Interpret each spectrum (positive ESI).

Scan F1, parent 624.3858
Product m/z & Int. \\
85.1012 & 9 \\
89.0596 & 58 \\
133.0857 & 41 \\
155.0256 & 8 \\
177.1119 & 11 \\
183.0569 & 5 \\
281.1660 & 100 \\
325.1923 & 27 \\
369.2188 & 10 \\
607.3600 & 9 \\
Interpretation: Level 4: C30H59NO10P+. It comes off at 345 s.
Annotated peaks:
607.3600 C30H56O10P+
325.1923 C18H30O3P+
177.1119 C8H17O4+
133.0857 C6H13O3+
89.0596 C4H9O2+
85.1012 C6H13+

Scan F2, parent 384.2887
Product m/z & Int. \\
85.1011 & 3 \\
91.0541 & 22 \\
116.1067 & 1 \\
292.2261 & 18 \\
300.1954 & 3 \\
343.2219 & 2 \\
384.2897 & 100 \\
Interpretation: Ion formula C25H38NO2+; adduct and structure open. Estimated probability 1.00. It comes off at 277 s.
Annotated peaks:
384.2897 C25H38NO2+ precursor
300.1954 C19H26NO2+
292.2261 C18H30NO2+
116.1067 C6H14NO+
91.0541 C7H7+
85.1011 C6H13+

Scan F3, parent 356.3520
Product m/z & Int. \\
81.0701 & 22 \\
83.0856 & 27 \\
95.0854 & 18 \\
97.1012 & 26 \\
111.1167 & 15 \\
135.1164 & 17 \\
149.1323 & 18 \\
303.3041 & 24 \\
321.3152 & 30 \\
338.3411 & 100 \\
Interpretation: Ion formula C22H46NO2+; adduct and structure open. Class: Fatty Acyls. Estimated probability 1.00. It comes off at 374 s.
Annotated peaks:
338.3411 C22H44NO+
321.3152 C22H41O+
303.3041 C22H39+
149.1323 C11H17+
135.1164 C10H15+
111.1167 C8H15+
97.1012 C7H13+
95.0854 C7H11+
83.0856 C6H11+
81.0701 C6H9+

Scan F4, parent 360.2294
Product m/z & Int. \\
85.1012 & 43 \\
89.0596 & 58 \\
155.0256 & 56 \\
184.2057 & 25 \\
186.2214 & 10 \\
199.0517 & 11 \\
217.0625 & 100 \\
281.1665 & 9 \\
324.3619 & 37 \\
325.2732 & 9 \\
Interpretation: Ion formula C19H35ClNO3+; adduct and structure open. Estimated probability 0.92. It comes off at 350 s.
Annotated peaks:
281.1665 C17H26ClO+
217.0625 C10H14ClO3+
186.2214 C12H28N+
184.2057 C12H26N+
155.0256 C8H8ClO+
85.1012 C6H13+

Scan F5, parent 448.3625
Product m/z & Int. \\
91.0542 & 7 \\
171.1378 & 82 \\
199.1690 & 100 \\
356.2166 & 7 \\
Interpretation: Ion formula C24H50NO6+; adduct and structure open. Estimated probability 0.93. It comes off at 420 s.
Annotated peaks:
199.1690 C12H23O2+
171.1378 C10H19O2+
91.0542 C7H7+
Candidates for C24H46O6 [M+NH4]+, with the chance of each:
2-[2-(2-octanoyloxyethoxy)ethoxy]ethyl decanoate, CCCCCCCCCC(=O)OCCOCCOCCOC(=O)CCCCCCC, p=15%
2-[2-[2-(2-ethylhexanoyloxy)ethoxy]ethoxy]ethyl decanoate, CCCCCCCCCC(=O)OCCOCCOCCOC(=O)C(CC)CCCC, p=5%
none of these, p=80%

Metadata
Organism: Homo sapiens
MS platform: Q Exactive
Study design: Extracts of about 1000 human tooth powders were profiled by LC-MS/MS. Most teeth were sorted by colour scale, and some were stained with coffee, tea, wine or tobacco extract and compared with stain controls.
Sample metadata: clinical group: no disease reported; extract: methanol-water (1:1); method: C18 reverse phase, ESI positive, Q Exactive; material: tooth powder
Project: phase2 1000 teeth
Keywords: Teeth, Stains
MassIVE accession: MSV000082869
